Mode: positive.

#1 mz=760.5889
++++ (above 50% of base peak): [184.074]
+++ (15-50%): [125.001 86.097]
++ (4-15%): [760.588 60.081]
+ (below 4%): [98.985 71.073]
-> [M+H]+ of PC 34:1, C42H82NO8P (rule-based lipid annotation). It comes off at 8.0 min.
Annotated peaks: 760.588 precursor; 184.074 C12H10NO+; 125.001 C2H6O4P+; 86.097 C5H12N+; 60.081 C3H10N+

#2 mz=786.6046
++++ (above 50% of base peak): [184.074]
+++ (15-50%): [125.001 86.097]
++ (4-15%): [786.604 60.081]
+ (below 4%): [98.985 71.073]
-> phosphatidylcholine; PC 36:2; C44H84NO8P; [M+H]+. Sum composition; the individual chains are not resolved. It comes off at 8.2 min.
Annotated peaks: 786.604 precursor; 184.074 C12H10NO+; 125.001 C2H6O4P+; 86.097 C5H12N+; 60.081 C3H10N+

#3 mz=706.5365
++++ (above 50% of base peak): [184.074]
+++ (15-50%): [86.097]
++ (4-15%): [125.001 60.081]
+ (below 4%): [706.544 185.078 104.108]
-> phosphatidylcholine; PC 30:0; C38H76NO8P; [M+H]+. Only the total of carbons and double bonds is known. It comes off at 8.1 min.
Annotated peaks: 706.544 precursor; 125.001 C2H6O4P+; 86.097 C5H12N+; 60.081 C3H10N+

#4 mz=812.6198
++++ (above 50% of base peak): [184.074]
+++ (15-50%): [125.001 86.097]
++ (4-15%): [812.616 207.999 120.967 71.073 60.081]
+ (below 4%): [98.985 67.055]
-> phosphatidylcholine; PC 38:3; C46H86NO8P; [M+H]+. It comes off at 8.3 min.
Annotated peaks: 812.616 precursor; 207.999 C5H7NO6P+; 184.074 C12H10NO+; 125.001 C2H6O4P+; 86.097 C5H12N+; 60.081 C3H10N+

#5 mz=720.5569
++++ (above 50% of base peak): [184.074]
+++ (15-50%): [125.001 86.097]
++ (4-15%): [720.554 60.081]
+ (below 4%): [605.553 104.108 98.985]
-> Level 3: PC 31:0 | C39H78NO8P | [M+H]+. Only the total of carbons and double bonds is known. It comes off at 8.3 min.
Annotated peaks: 720.554 precursor; 184.074 C12H10NO+; 125.001 C2H6O4P+; 86.097 C5H12N+; 60.081 C3H10N+

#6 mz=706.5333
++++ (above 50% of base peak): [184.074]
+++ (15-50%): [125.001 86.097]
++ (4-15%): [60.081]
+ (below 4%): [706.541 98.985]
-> Fragments are those of a phosphatidylcholine. Mass fits PC 30:0, C38H76NO8P, as [M+H]+. Sum composition; the individual chains are not resolved. It comes off at 8.3 min.
Annotated peaks: 706.541 precursor; 184.074 C12H10NO+; 125.001 C2H6O4P+; 86.097 C5H12N+; 60.081 C3H10N+

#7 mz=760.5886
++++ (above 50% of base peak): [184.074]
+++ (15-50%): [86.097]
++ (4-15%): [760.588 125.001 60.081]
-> [M+H]+ of PC 34:1, C42H82NO8P (rule-based lipid annotation). Only the total of carbons and double bonds is known. It comes off at 8.2 min.
Annotated peaks: 760.588 precursor; 184.074 C12H10NO+; 125.001 C2H6O4P+; 86.097 C5H12N+; 60.081 C3H10N+

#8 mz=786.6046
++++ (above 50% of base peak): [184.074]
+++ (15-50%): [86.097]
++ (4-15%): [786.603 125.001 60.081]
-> phosphatidylcholine; PC 36:2; C44H84NO8P; [M+H]+. It comes off at 8.1 min.
Annotated peaks: 786.603 precursor; 125.001 C2H6O4P+; 86.097 C5H12N+; 60.081 C3H10N+

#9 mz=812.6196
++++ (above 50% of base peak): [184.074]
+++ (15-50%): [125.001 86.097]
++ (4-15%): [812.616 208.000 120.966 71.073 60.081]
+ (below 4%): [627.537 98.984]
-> Fragments are those of a phosphatidylcholine. Mass fits PC 38:3, C46H86NO8P, as [M+H]+. Only the total of carbons and double bonds is known. It comes off at 8.3 min.
Annotated peaks: 812.616 precursor; 208.000 C5H7NO6P+; 184.074 C12H10NO+; 125.001 C2H6O4P+; 86.097 C5H12N+; 60.081 C3H10N+

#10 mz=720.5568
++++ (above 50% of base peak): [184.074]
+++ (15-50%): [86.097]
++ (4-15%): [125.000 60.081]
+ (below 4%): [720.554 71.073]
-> Level 3: PC 31:0 | C39H78NO8P | [M+H]+. It comes off at 8.2 min.
Annotated peaks: 720.554 precursor; 184.074 C12H10NO+; 125.000 C2H6O4P+; 86.097 C5H12N+; 60.081 C3H10N+

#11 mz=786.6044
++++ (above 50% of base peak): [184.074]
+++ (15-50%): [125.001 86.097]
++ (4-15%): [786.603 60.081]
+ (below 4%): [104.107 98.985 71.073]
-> Level 3: PC 36:2 | C44H84NO8P | [M+H]+. It comes off at 8.3 min.
Annotated peaks: 786.603 precursor; 125.001 C2H6O4P+; 86.097 C5H12N+; 60.081 C3H10N+

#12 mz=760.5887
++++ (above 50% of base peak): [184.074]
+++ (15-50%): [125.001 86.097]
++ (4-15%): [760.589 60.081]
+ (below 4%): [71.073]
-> [M+H]+ of PC 34:1, C42H82NO8P (rule-based lipid annotation). Sum composition; the individual chains are not resolved. It comes off at 8.3 min.
Annotated peaks: 760.589 precursor; 125.001 C2H6O4P+; 86.097 C5H12N+; 60.081 C3H10N+

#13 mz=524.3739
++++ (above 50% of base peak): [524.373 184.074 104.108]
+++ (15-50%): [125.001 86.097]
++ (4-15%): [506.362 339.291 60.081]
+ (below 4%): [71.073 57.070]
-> The ion is C26H55NO7P+. Likely class: Glycerophospholipids. Estimated probability 1.00. It comes off at 8.3 min.
Annotated peaks: 524.373 precursor; 506.362 C26H53NO6P+ (loss of H2O); 125.001 C2H6O4P+; 104.108 C5H14NO+; 86.097 C5H12N+; 60.081 C3H10N+

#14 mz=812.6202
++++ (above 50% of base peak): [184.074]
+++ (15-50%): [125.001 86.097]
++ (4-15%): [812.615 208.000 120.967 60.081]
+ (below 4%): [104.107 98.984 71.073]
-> Lipid: PC 38:3 (C46H86NO8P, [M+H]+). Sum composition; the individual chains are not resolved. It comes off at 8.1 min.
Annotated peaks: 812.615 precursor; 208.000 C5H7NO6P+; 184.074 C12H10NO+; 125.001 C2H6O4P+; 86.097 C5H12N+; 60.081 C3H10N+

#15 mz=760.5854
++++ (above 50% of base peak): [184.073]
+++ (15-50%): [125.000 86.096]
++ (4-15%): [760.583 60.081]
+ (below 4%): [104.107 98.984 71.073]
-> [M+H]+ of PC 34:1, C42H82NO8P (rule-based lipid annotation). It comes off at 8.4 min.
Annotated peaks: 760.583 precursor; 184.073 C5H15NO4P+; 125.000 C2H6O4P+; 86.096 C5H12N+; 60.081 C3H10N+

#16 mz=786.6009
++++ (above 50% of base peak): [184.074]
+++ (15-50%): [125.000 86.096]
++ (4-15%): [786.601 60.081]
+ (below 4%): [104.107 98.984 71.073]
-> Level 3: PC 36:2 | C44H84NO8P | [M+H]+. Sum composition; the individual chains are not resolved. It comes off at 8.4 min.
Annotated peaks: 786.601 precursor; 184.074 C5H15NO4P+; 125.000 C2H6O4P+; 86.096 C5H12N+; 60.081 C3H10N+

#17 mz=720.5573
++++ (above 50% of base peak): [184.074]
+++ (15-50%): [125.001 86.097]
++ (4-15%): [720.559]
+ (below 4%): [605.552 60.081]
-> phosphatidylcholine; PC 31:0; C39H78NO8P; [M+H]+. Only the total of carbons and double bonds is known. It comes off at 8.1 min.
Annotated peaks: 720.559 precursor; 184.074 C12H10NO+; 125.001 C2H6O4P+; 86.097 C5H12N+

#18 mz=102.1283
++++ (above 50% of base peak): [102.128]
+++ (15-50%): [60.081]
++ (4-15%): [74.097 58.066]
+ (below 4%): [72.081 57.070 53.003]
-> The ion is C6H16N+. Likely class: Organonitrogen compounds. Estimated probability 1.00. It comes off at 8.2 min.
Annotated peaks: 102.128 precursor; 74.097 C4H12N+ (loss of C2H4); 72.081 C4H10N+ (loss of C2H6); 60.081 C3H10N+ (loss of C3H6); 58.066 C3H8N+ (loss of C3H8); 57.070 C4H9+ (loss of C2H7N)

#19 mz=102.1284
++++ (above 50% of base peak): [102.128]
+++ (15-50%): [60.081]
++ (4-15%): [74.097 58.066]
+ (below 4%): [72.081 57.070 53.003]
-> The ion is C6H16N+. Estimated probability 1.00. It comes off at 8.2 min.
Annotated peaks: 102.128 precursor; 74.097 C4H12N+ (loss of C2H4); 72.081 C4H10N+ (loss of C2H6); 60.081 C3H10N+ (loss of C3H6); 58.066 C3H8N+ (loss of C3H8); 57.070 C4H9+ (loss of C2H7N)

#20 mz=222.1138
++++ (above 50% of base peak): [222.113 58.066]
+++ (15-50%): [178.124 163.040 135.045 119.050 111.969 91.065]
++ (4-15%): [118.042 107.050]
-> The ion is C12H16NO3+. Estimated probability 1.00. It comes off at 8.2 min.
Annotated peaks: 222.113 precursor; 163.040 C9H7O3+ (loss of C3H9N); 119.050 C8H7O+; 118.042 C8H6O+•; 107.050 C7H7O+; 58.066 C3H8N+

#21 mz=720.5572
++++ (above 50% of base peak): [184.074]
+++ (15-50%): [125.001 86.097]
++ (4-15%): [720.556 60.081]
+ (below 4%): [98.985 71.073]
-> phosphatidylcholine; PC 31:0; C39H78NO8P; [M+H]+. Only the total of carbons and double bonds is known. It comes off at 8.0 min.
Annotated peaks: 720.556 precursor; 184.074 C12H10NO+; 125.001 C2H6O4P+; 86.097 C5H12N+; 60.081 C3H10N+

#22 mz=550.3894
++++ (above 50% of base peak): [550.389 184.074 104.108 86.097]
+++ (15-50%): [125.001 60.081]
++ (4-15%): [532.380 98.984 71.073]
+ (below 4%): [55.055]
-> lysophosphatidylcholine; LPC 20:1; C28H56NO7P; [M+H]+. Double-bond position and branching are not determined. It comes off at 8.3 min.
Annotated peaks: 550.389 precursor; 125.001 C2H6O4P+; 104.108 C5H14NO+; 98.984 H4O4P+; 86.097 C5H12N+; 60.081 C3H10N+

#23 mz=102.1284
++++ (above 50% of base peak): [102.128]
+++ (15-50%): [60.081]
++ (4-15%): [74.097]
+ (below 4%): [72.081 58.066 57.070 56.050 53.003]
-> The ion is C6H16N+. Likely class: Organonitrogen compounds. Estimated probability 1.00. It comes off at 8.0 min.
Annotated peaks: 102.128 precursor; 74.097 C4H12N+ (loss of C2H4); 72.081 C4H10N+ (loss of C2H6); 60.081 C3H10N+ (loss of C3H6); 58.066 C3H8N+ (loss of C3H8); 57.070 C4H9+ (loss of C2H7N)

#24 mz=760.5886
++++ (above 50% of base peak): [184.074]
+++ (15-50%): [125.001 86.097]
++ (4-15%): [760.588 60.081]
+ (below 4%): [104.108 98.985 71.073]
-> Fragments are those of a phosphatidylcholine. Mass fits PC 34:1, C42H82NO8P, as [M+H]+. It comes off at 8.3 min.
Annotated peaks: 760.588 precursor; 125.001 C2H6O4P+; 86.097 C5H12N+; 60.081 C3H10N+

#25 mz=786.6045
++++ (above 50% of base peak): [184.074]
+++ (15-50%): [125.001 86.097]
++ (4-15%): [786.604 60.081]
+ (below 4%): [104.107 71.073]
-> phosphatidylcholine; PC 36:2; C44H84NO8P; [M+H]+. It comes off at 8.2 min.
Annotated peaks: 786.604 precursor; 125.001 C2H6O4P+; 86.097 C5H12N+; 60.081 C3H10N+

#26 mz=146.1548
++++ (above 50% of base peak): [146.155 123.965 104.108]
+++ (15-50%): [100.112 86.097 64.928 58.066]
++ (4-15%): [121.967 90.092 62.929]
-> The ion is C8H20NO+. Likely class: Organonitrogen compounds. May be an in-source fragment. Estimated probability 1.00. It comes off at 8.2 min.
Annotated peaks: 146.155 precursor; 104.108 C5H14NO+ (loss of C3H6); 100.112 C6H14N+ (loss of C2H6O); 90.092 C4H12NO+ (loss of C4H8); 86.097 C5H12N+ (loss of C3H8O); 58.066 C3H8N+ (loss of C5H12O)

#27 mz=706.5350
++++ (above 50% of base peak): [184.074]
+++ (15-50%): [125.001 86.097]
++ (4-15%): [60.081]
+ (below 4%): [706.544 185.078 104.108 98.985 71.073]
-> PC 30:0, C38H76NO8P, [M+H]+; phosphatidylcholine by its class-specific fragments. Only the total of carbons and double bonds is known. It comes off at 8.0 min.
Annotated peaks: 706.544 precursor; 184.074 C12H10NO+; 125.001 C2H6O4P+; 86.097 C5H12N+; 60.081 C3H10N+

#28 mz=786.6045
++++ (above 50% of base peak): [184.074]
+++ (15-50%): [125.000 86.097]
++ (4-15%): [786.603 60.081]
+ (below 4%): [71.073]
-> [M+H]+ of PC 36:2, C44H84NO8P (rule-based lipid annotation). Only the total of carbons and double bonds is known. It comes off at 8.0 min.
Annotated peaks: 786.603 precursor; 125.000 C2H6O4P+; 86.097 C5H12N+; 60.081 C3H10N+

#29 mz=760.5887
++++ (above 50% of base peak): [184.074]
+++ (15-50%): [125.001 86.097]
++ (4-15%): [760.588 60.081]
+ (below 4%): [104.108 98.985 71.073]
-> [M+H]+ of PC 34:1, C42H82NO8P (rule-based lipid annotation). Only the total of carbons and double bonds is known. It comes off at 8.1 min.
Annotated peaks: 760.588 precursor; 125.001 C2H6O4P+; 86.097 C5H12N+; 60.081 C3H10N+

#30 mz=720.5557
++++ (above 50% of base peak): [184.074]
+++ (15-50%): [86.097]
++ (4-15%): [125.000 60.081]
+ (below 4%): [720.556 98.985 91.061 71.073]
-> phosphatidylcholine; PC 31:0; C39H78NO8P; [M+H]+. Sum composition; the individual chains are not resolved. It comes off at 8.1 min.
Annotated peaks: 720.556 precursor; 184.074 C12H10NO+; 125.000 C2H6O4P+; 86.097 C5H12N+; 60.081 C3H10N+

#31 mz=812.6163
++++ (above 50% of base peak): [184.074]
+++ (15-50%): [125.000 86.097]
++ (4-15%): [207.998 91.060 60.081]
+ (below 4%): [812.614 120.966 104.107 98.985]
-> phosphatidylcholine; PC 38:3; C46H86NO8P; [M+H]+. It comes off at 8.4 min.
Annotated peaks: 812.614 precursor; 184.074 C5H15NO4P+; 125.000 C2H6O4P+; 86.097 C5H12N+; 60.081 C3H10N+

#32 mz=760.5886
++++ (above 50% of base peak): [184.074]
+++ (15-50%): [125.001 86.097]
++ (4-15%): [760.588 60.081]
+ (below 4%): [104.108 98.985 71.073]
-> Lipid: PC 34:1 (C42H82NO8P, [M+H]+). Sum composition; the individual chains are not resolved. It comes off at 8.2 min.
Annotated peaks: 760.588 precursor; 125.001 C2H6O4P+; 86.097 C5H12N+; 60.081 C3H10N+

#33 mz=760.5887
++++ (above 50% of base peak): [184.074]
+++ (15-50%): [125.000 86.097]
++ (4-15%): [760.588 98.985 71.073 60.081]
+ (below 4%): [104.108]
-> Lipid: PC 34:1 (C42H82NO8P, [M+H]+). Sum composition; the individual chains are not resolved. It comes off at 8.0 min.
Annotated peaks: 760.588 precursor; 125.000 C2H6O4P+; 98.985 H4O4P+; 86.097 C5H12N+; 60.081 C3H10N+

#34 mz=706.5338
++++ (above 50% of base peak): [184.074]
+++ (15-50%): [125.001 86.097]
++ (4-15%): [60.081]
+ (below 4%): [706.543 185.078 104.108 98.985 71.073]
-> Lipid: PC 30:0 (C38H76NO8P, [M+H]+). Only the total of carbons and double bonds is known. It comes off at 8.3 min.
Annotated peaks: 706.543 precursor; 184.074 C12H10NO+; 125.001 C2H6O4P+; 86.097 C5H12N+; 60.081 C3H10N+

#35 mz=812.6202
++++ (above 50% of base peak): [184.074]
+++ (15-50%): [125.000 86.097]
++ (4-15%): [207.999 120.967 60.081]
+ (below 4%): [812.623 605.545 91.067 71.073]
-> [M+H]+ of PC 38:3, C46H86NO8P (rule-based lipid annotation). Sum composition; the individual chains are not resolved. It comes off at 8.2 min.
Annotated peaks: 812.623 precursor; 207.999 C5H7NO6P+; 184.074 C12H10NO+; 125.000 C2H6O4P+; 86.097 C5H12N+; 60.081 C3H10N+

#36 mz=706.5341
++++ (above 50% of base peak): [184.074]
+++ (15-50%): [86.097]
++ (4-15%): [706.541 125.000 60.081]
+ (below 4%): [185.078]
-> Lipid: PC 30:0 (C38H76NO8P, [M+H]+). Sum composition; the individual chains are not resolved. It comes off at 8.1 min.
Annotated peaks: 706.541 precursor; 184.074 C12H10NO+; 125.000 C2H6O4P+; 86.097 C5H12N+; 60.081 C3H10N+

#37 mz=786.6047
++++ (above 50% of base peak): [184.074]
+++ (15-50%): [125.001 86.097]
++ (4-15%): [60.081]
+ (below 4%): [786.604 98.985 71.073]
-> Fragments are those of a phosphatidylcholine. Mass fits PC 36:2, C44H84NO8P, as [M+H]+. Only the total of carbons and double bonds is known. It comes off at 8.3 min.
Annotated peaks: 786.604 precursor; 184.074 C12H10NO+; 125.001 C2H6O4P+; 86.097 C5H12N+; 60.081 C3H10N+

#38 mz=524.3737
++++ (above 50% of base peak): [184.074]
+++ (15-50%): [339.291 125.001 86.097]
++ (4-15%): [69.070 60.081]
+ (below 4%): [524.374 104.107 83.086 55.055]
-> Lipid: LPC 18:0 (C26H54NO7P, [M+H]+). It comes off at 8.1 min.
Annotated peaks: 524.374 precursor; 339.291 C21H39O3+; 125.001 C2H6O4P+; 86.097 C5H12N+; 69.070 C5H9+; 60.081 C3H10N+

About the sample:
Species: Homo sapiens
Acquired on: Q Exactive
Clinical group: cystic fibrosis
Treatment: before Trikafta
Study: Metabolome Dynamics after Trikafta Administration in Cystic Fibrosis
Keywords: Cystic fibrosis, TRIKAFTA
Repository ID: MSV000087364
